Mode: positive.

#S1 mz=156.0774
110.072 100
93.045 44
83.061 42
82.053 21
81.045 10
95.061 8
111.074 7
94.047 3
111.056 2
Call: histidine, C6H9N3O2, [M+H]+, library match (level 2). SMILES NC(Cc1c[nH]cn1)C(=O)O Stereochemistry is not determined. RT = 33 s.
Peak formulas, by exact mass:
111.056 C5H7N2O+ loss of CH3NO
110.072 C5H8N3+ histidine immonium
95.061 C5H7N2+ loss of CH3NO2
93.045 C5H5N2+ loss of CH5NO2
83.061 C4H7N2+ from *Cc1c[nH]cn1
81.045 C4H5N2+ from *Cc1c[nH]cn1

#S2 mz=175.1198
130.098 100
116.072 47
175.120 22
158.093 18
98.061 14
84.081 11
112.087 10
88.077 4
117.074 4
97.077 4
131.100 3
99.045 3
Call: Composition C6H15N4O2+; not identified further. Likely class: Carboxylic acids and derivatives. RT = 34 s.
Peak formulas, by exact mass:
175.120 C6H15N4O2+ (precursor)
158.093 C6H12N3O2+ loss of NH3
130.098 C5H12N3O+ loss of CH3NO
116.072 C5H10NO2+ loss of CH5N3
112.087 C5H10N3+ loss of CH5NO2
98.061 C5H8NO+ loss of CH7N3O
84.081 C5H10N+ loss of CH5N3O2

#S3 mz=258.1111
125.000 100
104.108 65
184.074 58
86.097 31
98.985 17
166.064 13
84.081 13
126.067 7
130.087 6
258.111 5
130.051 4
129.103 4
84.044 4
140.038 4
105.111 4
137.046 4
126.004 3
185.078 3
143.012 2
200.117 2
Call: Level 2: Glycero-3-phosphocholine | C8H20NO6P | [M+H]+ | C[N+](C)(C)CCOP(=O)([O-])OCC(O)CO. RT = 39 s.
Peak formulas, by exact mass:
258.111 C8H21NO6P+ (precursor)
184.074 C5H15NO4P+ phosphocholine head group
166.064 C5H13NO3P+ from *P(=O)([O-])OCC[N+](C)(C)C
125.000 C2H6O4P+
104.108 C5H14NO+ choline
98.985 H4O4P+
86.097 C5H12N+

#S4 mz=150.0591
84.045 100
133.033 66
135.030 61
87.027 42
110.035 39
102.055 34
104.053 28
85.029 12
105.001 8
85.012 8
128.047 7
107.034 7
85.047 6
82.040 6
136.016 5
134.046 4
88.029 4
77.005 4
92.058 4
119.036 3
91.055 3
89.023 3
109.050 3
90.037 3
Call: Composition C5H12NO2S+; not identified further. RT = 40 s.
Peak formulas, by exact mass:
133.033 C5H9O2S+ loss of NH3
105.001 C3H5O2S+ loss of C2H7N
104.053 C4H10NS+ loss of CH2O2
102.055 C4H8NO2+ loss of CH4S
87.027 C4H7S+ loss of CH5NO2
85.029 C4H5O2+ loss of CH7NS
85.012 C4H5S+ loss of CH7NO2
84.045 C4H6NO+ loss of CH6OS

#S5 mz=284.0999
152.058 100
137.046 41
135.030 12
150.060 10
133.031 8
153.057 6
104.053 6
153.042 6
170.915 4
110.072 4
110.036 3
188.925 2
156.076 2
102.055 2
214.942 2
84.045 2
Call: Ion C10H14N5O5+, likely [M+H]+ of C10H13N5O5; structure open. RT = 44 s.
Structure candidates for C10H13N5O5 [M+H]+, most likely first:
0.09 Guanosine, Nc1nc2c(ncn2C2OC(CO)C(O)C2O)c(=O)[nH]1
0.04 Crotonoside, Nc1nc(O)nc2c1ncn2C1OC(CO)C(O)C1O
0.87 other
Peak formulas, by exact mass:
153.042 C5H5N4O2+
152.058 C5H6N5O+
137.046 C5H5N4O+

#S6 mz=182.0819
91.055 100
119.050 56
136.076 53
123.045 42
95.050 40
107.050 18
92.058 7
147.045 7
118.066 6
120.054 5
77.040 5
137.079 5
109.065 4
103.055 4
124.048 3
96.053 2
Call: [M+H]+ of Tyrosine (C9H11NO3); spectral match. c1cc(O)ccc1CC(N)C(=O)O Stereochemistry is not determined. RT = 53 s.
Peak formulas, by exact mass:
147.045 C9H7O2+ loss of H2O + NH3
136.076 C8H10NO+ tyrosine immonium
123.045 C7H7O2+ loss of C2H5NO
119.050 C8H7O+ loss of CH5NO2
118.066 C8H8N+ loss of CH2O2 + H2O
109.065 C7H9O+ from *Cc1ccc(O)cc1
107.050 C7H7O+ hydroxybenzyl
103.055 C8H7+ loss of CH5NO3
95.050 C6H7O+ from *c1ccc(O)cc1
91.055 C7H7+ benzyl/tropylium
77.040 C6H5+ phenyl

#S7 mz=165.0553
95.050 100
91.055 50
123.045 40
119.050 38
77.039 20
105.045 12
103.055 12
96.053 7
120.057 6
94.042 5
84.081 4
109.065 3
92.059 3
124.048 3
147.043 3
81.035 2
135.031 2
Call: Composition C9H9O3+; not identified further. RT = 53 s.
Peak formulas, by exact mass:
123.045 C7H7O2+ loss of C2H2O
119.050 C8H7O+ loss of CH2O2
103.055 C8H7+ loss of CH2O3
95.050 C6H7O+ loss of C3H2O2
91.055 C7H7+ loss of C2H2O3
77.039 C6H5+ loss of C3H4O3

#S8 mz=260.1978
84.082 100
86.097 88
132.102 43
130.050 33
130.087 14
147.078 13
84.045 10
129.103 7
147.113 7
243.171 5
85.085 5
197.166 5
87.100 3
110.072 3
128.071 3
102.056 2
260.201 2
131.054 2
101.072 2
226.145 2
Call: Ion C12H26N3O3+, likely [M+H]+ of C12H25N3O3; structure open. RT = 54 s.
Peak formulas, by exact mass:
260.201 C12H26N3O3+ (precursor)
243.171 C12H23N2O3+ loss of NH3
197.166 C11H21N2O+ loss of CH5NO2
147.113 C6H15N2O2+
147.078 C5H11N2O3+
132.102 C6H14NO2+
130.087 C6H12NO2+
130.050 C5H8NO3+
86.097 C5H12N+
84.082 C5H10N+
84.045 C4H6NO+

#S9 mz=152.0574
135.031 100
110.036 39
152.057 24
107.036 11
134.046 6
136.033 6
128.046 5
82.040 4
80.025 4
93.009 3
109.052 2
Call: Putatively guanine (C5H5N5O, [M+H]+): Nc1nc(=O)c2[nH]cnc2[nH]1 Ambiguous: Isoguanine (Nc1nc(=O)[nH]c2nc[nH]c12) fits too. RT = 63 s.
Peak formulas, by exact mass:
152.057 C5H6N5O+ (precursor)
135.031 C5H3N4O+ loss of NH3
134.046 C5H4N5+ loss of H2O
110.036 C4H4N3O+ loss of CH2N2
109.052 C4H5N4+ loss of HNCO

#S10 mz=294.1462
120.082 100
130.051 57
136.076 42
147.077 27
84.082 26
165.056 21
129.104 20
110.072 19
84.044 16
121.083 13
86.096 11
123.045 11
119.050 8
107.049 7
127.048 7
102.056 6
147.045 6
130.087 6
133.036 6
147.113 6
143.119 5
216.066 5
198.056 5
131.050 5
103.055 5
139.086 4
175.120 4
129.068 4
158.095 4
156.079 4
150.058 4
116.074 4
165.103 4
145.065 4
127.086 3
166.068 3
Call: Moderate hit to Phe-Gln, NC(=O)CCC(NC(=O)C(N)Cc1ccccc1)C(=O)O; C14H19N3O4 as [M+H]+. The formula is firmer than the structure. RT = 73 s.
Peak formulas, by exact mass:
147.077 C5H11N2O3+
136.076 C8H10NO+
130.051 C5H8NO3+
84.044 C4H6NO+

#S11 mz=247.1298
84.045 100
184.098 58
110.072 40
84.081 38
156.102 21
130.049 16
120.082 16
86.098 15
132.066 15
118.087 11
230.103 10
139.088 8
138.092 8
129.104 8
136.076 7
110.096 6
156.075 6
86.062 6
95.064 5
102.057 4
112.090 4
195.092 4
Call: Ion C10H19N2O5+, likely [M+H]+ of C10H18N2O5; structure open. Likely class: Carboxylic acids and derivatives. RT = 74 s.
Structure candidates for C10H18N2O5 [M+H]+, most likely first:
0.45 gamma-glutamylvaline, CC(C)C(NC(=O)CCC(N)C(=O)O)C(=O)O
0.05 2-amino-5-[[(1S)-1-carboxybutyl]amino]-5-oxopentanoic acid, CCCC(NC(=O)CCC(N)C(=O)O)C(=O)O
0.50 other
Peak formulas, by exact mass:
230.103 C10H16NO5+ loss of NH3
184.098 C9H14NO3+ loss of CH5NO2
156.102 C8H14NO2+ loss of C2H5NO3
139.088 C7H11N2O+
138.092 C8H12NO+
136.076 C8H10NO+
132.066 C5H10NO3+
118.087 C5H12NO2+
110.096 C7H12N+
84.081 C5H10N+
84.045 C4H6NO+

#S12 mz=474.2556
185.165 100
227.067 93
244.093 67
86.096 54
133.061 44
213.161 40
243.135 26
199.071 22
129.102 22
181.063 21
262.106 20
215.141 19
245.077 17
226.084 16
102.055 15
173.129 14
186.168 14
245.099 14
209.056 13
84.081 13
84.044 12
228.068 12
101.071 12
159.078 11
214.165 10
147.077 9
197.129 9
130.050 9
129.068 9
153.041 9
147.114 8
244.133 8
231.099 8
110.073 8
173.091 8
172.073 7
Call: Ion C20H36N5O8+, likely [M+H]+ of C20H35N5O8; structure open. RT = 75 s.
Peak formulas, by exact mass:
245.077 C9H13N2O6+
244.093 C9H14N3O5+
243.135 C11H19N2O4+
231.099 C9H15N2O5+
227.067 C9H11N2O5+
226.084 C9H12N3O4+
215.141 C10H19N2O3+
213.161 C11H21N2O2+
197.129 C10H17N2O2+
185.165 C10H21N2O+
181.063 C8H9N2O3+
173.129 C8H17N2O2+
172.073 C6H10N3O3+
159.078 C6H11N2O3+
147.114 C6H15N2O2+
147.077 C5H11N2O3+
133.061 C4H9N2O3+
130.050 C5H8NO3+
110.073 C5H8N3+
102.055 C4H8NO2+
101.071 C4H9N2O+
86.096 C5H12N+
84.081 C5H10N+

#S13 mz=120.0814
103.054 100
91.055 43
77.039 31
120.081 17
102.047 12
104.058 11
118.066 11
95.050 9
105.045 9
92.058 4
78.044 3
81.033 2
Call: Composition C8H10N+; not identified further. RT = 81 s.
Peak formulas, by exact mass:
103.054 C8H7+ loss of NH3
102.047 C8H6+•
91.055 C7H7+ loss of CH3N
77.039 C6H5+ loss of C2H5N

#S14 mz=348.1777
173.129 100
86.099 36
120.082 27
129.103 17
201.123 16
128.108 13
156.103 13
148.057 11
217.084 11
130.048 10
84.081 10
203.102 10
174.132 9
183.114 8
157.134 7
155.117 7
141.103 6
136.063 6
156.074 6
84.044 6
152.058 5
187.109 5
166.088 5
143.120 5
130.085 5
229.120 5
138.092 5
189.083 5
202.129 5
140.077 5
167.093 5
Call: Ion C14H26N3O7+, likely [M+H]+ of C14H25N3O7; structure open. RT = 87 s.
Peak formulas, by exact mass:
229.120 C10H17N2O4+
217.084 C8H13N2O5+
201.123 C9H17N2O3+
187.109 C8H15N2O3+
183.114 C9H15N2O2+
173.129 C8H17N2O2+
167.093 C6H15O5+
166.088 C9H12NO2+
157.134 C8H17N2O+
156.103 C8H14NO2+
141.103 C7H13N2O+
138.092 C8H12NO+
128.108 C7H14NO+
84.081 C5H10N+
84.044 C4H6NO+

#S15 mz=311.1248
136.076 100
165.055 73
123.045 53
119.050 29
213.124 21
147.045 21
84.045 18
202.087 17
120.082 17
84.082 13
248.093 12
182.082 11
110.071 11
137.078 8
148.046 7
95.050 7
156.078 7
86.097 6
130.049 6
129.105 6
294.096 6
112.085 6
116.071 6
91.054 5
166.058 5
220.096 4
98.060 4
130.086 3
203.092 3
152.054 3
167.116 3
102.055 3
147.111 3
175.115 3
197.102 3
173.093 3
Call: Level 3: C14H18N2O6 | [M+H]+ | Glutamyltyrosine or isomer | NC(CCC(=O)NC(Cc1ccc(O)cc1)C(=O)O)C(=O)O. RT = 98 s.
Peak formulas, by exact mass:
248.093 C13H14NO4+ loss of CH5NO2
202.087 C12H12NO2+
182.082 C9H12NO3+
165.055 C9H9O3+
147.045 C9H7O2+
136.076 C8H10NO+
130.049 C5H8NO3+
123.045 C7H7O2+
119.050 C8H7O+
95.050 C6H7O+
91.054 C7H7+
84.045 C4H6NO+

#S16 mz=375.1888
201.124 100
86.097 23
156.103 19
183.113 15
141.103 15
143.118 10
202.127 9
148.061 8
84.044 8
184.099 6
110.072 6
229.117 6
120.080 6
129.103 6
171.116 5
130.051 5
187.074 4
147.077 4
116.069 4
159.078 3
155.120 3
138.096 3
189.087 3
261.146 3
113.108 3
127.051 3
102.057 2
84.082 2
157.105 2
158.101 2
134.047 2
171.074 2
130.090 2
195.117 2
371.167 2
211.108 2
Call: Ion C15H27N4O7+, likely [M+H]+ of C15H26N4O7; structure open. RT = 101 s.
Peak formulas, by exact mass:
201.124 C9H17N2O3+
184.099 C9H14NO3+
183.113 C9H15N2O2+
156.103 C8H14NO2+
148.061 C5H10NO4+
147.077 C5H11N2O3+
143.118 C7H15N2O+
141.103 C7H13N2O+
130.051 C5H8NO3+
110.072 C5H8N3+
86.097 C5H12N+
84.044 C4H6NO+

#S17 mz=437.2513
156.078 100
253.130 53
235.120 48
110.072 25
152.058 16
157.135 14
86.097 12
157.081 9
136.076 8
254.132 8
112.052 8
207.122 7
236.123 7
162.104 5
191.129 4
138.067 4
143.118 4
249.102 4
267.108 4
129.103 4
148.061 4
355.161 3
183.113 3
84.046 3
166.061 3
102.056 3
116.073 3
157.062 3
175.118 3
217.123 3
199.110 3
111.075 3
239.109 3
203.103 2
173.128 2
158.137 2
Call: Ion C20H33N6O5+, likely [M+H]+ of C20H32N6O5; structure open. RT = 103 s.
Structure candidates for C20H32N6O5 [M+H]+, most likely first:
0.11 CCC(C)C(NC(=O)C(C)N)C(=O)N1CCCC1C(=O)NC(Cc1cnc[nH]1)C(=O)O (in silico)
0.07 CC(C)CC(NC(=O)C(C)N)C(=O)N1CCCC1C(=O)NC(Cc1cnc[nH]1)C(=O)O (in silico)
0.82 other
Peak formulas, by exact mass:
253.130 C11H17N4O3+
235.120 C11H15N4O2+
162.104 C9H12N3+
157.135 C8H17N2O+
156.078 C6H10N3O2+
136.076 C8H10NO+
110.072 C5H8N3+
86.097 C5H12N+

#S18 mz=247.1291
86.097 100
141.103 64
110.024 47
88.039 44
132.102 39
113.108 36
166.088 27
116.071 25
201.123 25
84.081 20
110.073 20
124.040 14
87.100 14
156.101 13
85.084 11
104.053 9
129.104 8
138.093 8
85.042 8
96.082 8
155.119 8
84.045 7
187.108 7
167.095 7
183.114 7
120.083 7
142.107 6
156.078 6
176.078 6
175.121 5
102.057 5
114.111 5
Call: Tentative: aspartylleucine (C10H18N2O5, [M+H]+), CC(C)CC(NC(=O)C(N)CC(=O)O)C(=O)O, or a close isomer. RT = 105 s.
Peak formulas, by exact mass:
201.123 C9H17N2O3+ loss of CH2O2
187.108 C8H15N2O3+ loss of C2H4O2
183.114 C9H15N2O2+ loss of CH2O2 + H2O
155.119 C8H15N2O+ loss of C2H4O4
141.103 C7H13N2O+
132.102 C6H14NO2+
124.040 C6H6NO2+
116.071 C5H10NO2+
113.108 C6H13N2+
110.024 C5H4NO2+
88.039 C3H6NO2+
86.097 C5H12N+
84.081 C5H10N+
84.045 C4H6NO+

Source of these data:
Organism or sample type: Kyphosus
Acquired on: maXis
Gut section: pyloric caeca
Method: polar C18, ESI positive, DDA, maXis HD
Extract: 50% MeOH/H2O
Material: gut digesta
Study: Fishgut Samples from Kona June 2019
Repository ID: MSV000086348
